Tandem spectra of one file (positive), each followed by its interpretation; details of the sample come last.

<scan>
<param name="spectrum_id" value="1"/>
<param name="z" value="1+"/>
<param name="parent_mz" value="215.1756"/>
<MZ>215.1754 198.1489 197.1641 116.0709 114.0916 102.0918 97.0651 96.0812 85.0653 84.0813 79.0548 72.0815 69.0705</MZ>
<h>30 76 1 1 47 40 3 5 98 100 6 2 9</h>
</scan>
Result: Likely formula C11H22N2O2 ([M+H]+, ion C11H23N2O2+). Estimated probability 0.98. Elutes at 52 s.
Candidates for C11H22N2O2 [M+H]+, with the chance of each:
  0.43 6-amino-N-(4-oxopentyl)hexanamide, CC(=O)CCCNC(=O)CCCCCN
  0.57 not listed
Annotated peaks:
  69.0705 C5H9+
  79.0548 C6H7+
  84.0813 C5H10N+
  85.0653 C5H9O+
  96.0812 C6H10N+
  102.0918 C5H12NO+
  114.0916 C6H12NO+
  198.1489 C11H20NO2+
  215.1754 precursor

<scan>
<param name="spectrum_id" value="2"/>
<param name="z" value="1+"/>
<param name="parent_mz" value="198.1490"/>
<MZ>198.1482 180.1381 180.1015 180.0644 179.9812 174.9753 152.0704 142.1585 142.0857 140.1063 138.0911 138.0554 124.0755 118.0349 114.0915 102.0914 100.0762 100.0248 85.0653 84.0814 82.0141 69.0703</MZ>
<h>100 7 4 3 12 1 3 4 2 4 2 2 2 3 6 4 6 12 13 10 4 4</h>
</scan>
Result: The ion is C11H20NO2+. Another ion of the same compound would help confirm this. Estimated probability 0.98. Elutes at 53 s.
Annotated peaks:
  69.0703 C5H9+
  84.0814 C5H10N+
  85.0653 C5H9O+
  100.0762 C5H10NO+
  102.0914 C5H12NO+
  114.0915 C6H12NO+
  124.0755 C7H10NO+
  138.0911 C8H12NO+
  180.1381 C11H18NO+
  198.1482 precursor

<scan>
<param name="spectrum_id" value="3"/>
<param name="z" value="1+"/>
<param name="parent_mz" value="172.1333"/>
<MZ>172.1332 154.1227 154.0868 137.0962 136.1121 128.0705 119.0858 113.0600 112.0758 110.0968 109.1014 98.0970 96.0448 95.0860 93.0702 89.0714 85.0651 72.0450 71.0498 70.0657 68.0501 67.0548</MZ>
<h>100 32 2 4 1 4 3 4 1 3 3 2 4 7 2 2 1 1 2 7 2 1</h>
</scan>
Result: Likely formula C9H17NO2 ([M+H]+, ion C9H18NO2+). Estimated probability 0.78. Elutes at 53 s.
Annotated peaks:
  67.0548 C5H7+
  68.0501 C4H6N+
  70.0657 C4H8N+
  71.0498 C4H7O+
  72.0450 C3H6NO+
  93.0702 C7H9+
  95.0860 C7H11+
  98.0970 C6H12N+
  109.1014 C8H13+
  110.0968 C7H12N+
  113.0600 C6H9O2+
  119.0858 C9H11+
  128.0705 C6H10NO2+
  136.1121 C9H14N+
  137.0962 C9H13O+
  154.1227 C9H16NO+
  172.1332 precursor

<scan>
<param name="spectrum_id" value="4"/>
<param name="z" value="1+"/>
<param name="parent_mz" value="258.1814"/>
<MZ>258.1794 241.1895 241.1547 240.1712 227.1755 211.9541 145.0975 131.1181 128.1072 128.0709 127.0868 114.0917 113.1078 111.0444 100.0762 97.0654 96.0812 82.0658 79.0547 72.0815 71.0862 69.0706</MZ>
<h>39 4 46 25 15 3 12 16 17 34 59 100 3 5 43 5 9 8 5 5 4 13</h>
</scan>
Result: Likely formula C12H23N3O3 ([M+H]+, ion C12H24N3O3+). Estimated probability 0.85. Elutes at 53 s.
Annotated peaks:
  69.0706 C5H9+
  72.0815 C4H10N+
  79.0547 C6H7+
  82.0658 C5H8N+
  96.0812 C6H10N+
  97.0654 C6H9O+
  100.0762 C5H10NO+
  111.0444 C6H7O2+
  114.0917 C6H12NO+
  127.0868 C6H11N2O+
  128.0709 C6H10NO2+
  128.1072 C7H14NO+
  131.1181 C6H15N2O+
  145.0975 C6H13N2O2+
  240.1712 C12H22N3O2+
  241.1547 C12H21N2O3+
  258.1794 precursor

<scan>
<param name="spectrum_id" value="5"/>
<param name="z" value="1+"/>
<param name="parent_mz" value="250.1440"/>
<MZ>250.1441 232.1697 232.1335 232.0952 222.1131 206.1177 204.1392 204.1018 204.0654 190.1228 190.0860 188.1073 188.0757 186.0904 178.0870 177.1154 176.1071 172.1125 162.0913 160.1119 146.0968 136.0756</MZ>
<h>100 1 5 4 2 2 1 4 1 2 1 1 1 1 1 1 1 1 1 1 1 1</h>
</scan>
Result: The ion is C14H20NO3+. Estimated probability 0.99. Elutes at 56 s.
Annotated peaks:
  136.0756 C8H10NO+
  146.0968 C10H12N+
  160.1119 C11H14N+
  162.0913 C10H12NO+
  172.1125 C12H14N+
  176.1071 C11H14NO+
  177.1154 C11H15NO+•
  178.0870 C10H12NO2+
  188.1073 C12H14NO+
  190.0860 C11H12NO2+
  190.1228 C12H16NO+
  204.1018 C12H14NO2+
  204.1392 C13H18NO+
  206.1177 C12H16NO2+
  222.1131 C12H16NO3+
  232.1335 C14H18NO2+
  250.1441 precursor

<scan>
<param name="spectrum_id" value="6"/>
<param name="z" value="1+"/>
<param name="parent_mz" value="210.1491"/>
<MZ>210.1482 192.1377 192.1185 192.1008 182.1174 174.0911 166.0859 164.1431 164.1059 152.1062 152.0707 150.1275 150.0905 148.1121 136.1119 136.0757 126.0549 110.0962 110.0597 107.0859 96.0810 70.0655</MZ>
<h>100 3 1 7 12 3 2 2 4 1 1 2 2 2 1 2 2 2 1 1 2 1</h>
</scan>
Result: The ion is C12H20NO2+. Estimated probability 0.97. Elutes at 57 s.
Annotated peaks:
  70.0655 C4H8N+
  96.0810 C6H10N+
  107.0859 C8H11+
  110.0597 C6H8NO+
  110.0962 C7H12N+
  126.0549 C6H8NO2+
  136.0757 C8H10NO+
  136.1119 C9H14N+
  148.1121 C10H14N+
  150.1275 C10H16N+
  152.0707 C8H10NO2+
  164.1431 C11H18N+
  166.0859 C9H12NO2+
  182.1174 C10H16NO2+
  210.1482 precursor

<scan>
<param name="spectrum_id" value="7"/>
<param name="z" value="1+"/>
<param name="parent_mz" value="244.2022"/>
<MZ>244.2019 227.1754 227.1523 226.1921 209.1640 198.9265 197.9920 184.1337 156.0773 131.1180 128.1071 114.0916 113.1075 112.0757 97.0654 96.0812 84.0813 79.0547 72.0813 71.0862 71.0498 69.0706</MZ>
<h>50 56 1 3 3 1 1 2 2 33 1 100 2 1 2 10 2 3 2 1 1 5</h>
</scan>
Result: The ion is C12H26N3O2+. Estimated probability 1.00. Elutes at 57 s.
Annotated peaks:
  69.0706 C5H9+
  96.0812 C6H10N+
  114.0916 C6H12NO+
  131.1180 C6H15N2O+
  227.1754 C12H23N2O2+
  244.2019 precursor

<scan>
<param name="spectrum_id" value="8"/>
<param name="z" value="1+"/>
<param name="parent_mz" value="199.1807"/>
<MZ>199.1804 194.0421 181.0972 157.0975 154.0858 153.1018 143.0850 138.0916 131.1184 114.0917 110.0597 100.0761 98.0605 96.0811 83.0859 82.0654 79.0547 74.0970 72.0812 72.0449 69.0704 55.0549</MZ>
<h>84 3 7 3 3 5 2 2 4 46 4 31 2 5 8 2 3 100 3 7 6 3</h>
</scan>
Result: Likely formula C11H22N2O ([M+H]+, ion C11H23N2O+). Class: Organic carbonic acids and derivatives. Estimated probability 0.90. Elutes at 63 s.
Candidates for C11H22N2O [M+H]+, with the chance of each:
  0.20 3-cyclohexyl-1,1-diethylurea, CCN(CC)C(=O)NC1CCCCC1
  0.80 not listed
Annotated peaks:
  69.0704 C5H9+
  72.0449 C3H6NO+
  74.0970 C4H12N+
  83.0859 C6H11+
  96.0811 C6H10N+
  100.0761 C5H10NO+
  114.0917 C6H12NO+
  199.1804 precursor

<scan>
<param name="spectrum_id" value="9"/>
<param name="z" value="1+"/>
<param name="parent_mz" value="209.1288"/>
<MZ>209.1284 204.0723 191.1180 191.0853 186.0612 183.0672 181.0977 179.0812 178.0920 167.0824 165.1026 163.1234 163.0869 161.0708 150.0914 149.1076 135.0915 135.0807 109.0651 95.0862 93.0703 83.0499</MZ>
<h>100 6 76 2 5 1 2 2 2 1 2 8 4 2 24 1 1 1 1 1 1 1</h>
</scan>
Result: The ion is C11H17N2O2+. Estimated probability 0.99. Elutes at 63 s.
Annotated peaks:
  150.0914 C9H12NO+
  163.0869 C9H11N2O+
  163.1234 C10H15N2+
  191.1180 C11H15N2O+
  209.1284 precursor

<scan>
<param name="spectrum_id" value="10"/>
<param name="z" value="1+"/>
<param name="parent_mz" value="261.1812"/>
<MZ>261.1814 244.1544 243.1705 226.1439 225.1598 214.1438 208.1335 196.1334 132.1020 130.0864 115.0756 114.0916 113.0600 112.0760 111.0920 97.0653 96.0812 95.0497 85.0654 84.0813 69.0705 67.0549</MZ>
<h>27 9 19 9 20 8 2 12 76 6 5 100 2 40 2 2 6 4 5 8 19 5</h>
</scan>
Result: Likely formula C12H24N2O4 ([M+H]+, ion C12H25N2O4+). Estimated probability 0.97. Elutes at 64 s.
Annotated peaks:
  67.0549 C5H7+
  69.0705 C5H9+
  84.0813 C5H10N+
  85.0654 C5H9O+
  96.0812 C6H10N+
  112.0760 C6H10NO+
  114.0916 C6H12NO+
  115.0756 C6H11O2+
  130.0864 C6H12NO2+
  132.1020 C6H14NO2+
  196.1334 C11H18NO2+
  214.1438 C11H20NO3+
  225.1598 C12H21N2O2+
  226.1439 C12H20NO3+
  243.1705 C12H23N2O3+
  244.1544 C12H22NO4+
  261.1814 precursor

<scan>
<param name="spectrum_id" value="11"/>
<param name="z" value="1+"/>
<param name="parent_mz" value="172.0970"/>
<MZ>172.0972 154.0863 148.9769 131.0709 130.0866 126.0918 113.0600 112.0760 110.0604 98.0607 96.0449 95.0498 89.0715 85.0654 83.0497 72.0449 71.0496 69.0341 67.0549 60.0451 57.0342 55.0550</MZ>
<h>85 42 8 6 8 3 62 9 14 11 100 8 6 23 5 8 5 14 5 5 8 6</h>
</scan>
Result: The ion is C8H14NO3+. Estimated probability 0.99. Elutes at 66 s.
Annotated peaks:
  55.0550 C4H7+
  57.0342 C3H5O+
  60.0451 C2H6NO+
  67.0549 C5H7+
  69.0341 C4H5O+
  71.0496 C4H7O+
  72.0449 C3H6NO+
  83.0497 C5H7O+
  85.0654 C5H9O+
  95.0498 C6H7O+
  96.0449 C5H6NO+
  98.0607 C5H8NO+
  110.0604 C6H8NO+
  112.0760 C6H10NO+
  113.0600 C6H9O2+
  130.0866 C6H12NO2+
  131.0709 C6H11O3+
  154.0863 C8H12NO2+
  172.0972 precursor

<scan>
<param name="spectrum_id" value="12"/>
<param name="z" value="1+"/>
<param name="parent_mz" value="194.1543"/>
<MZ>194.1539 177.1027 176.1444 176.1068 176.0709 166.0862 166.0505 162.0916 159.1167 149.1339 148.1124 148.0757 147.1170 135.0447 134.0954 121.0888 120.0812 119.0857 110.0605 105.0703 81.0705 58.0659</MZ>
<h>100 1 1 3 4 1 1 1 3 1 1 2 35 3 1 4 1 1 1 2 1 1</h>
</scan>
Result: The ion is C12H20NO+. Estimated probability 0.91. Elutes at 68 s.
Annotated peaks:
  105.0703 C8H9+
  121.0888 C8H11N+•
  147.1170 C11H15+
  159.1167 C12H15+
  194.1539 precursor

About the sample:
Source given for the study: environmental samples
MS platform: Q Exactive HF
Preparation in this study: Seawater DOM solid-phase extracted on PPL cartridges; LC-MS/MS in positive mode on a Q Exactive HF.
Sample metadata: method: LC-MS/MS positive mode, Q Exactive HF; setting: incubation experiment E1; extract: PPL solid-phase extraction; material: seawater dissolved organic matter
Title: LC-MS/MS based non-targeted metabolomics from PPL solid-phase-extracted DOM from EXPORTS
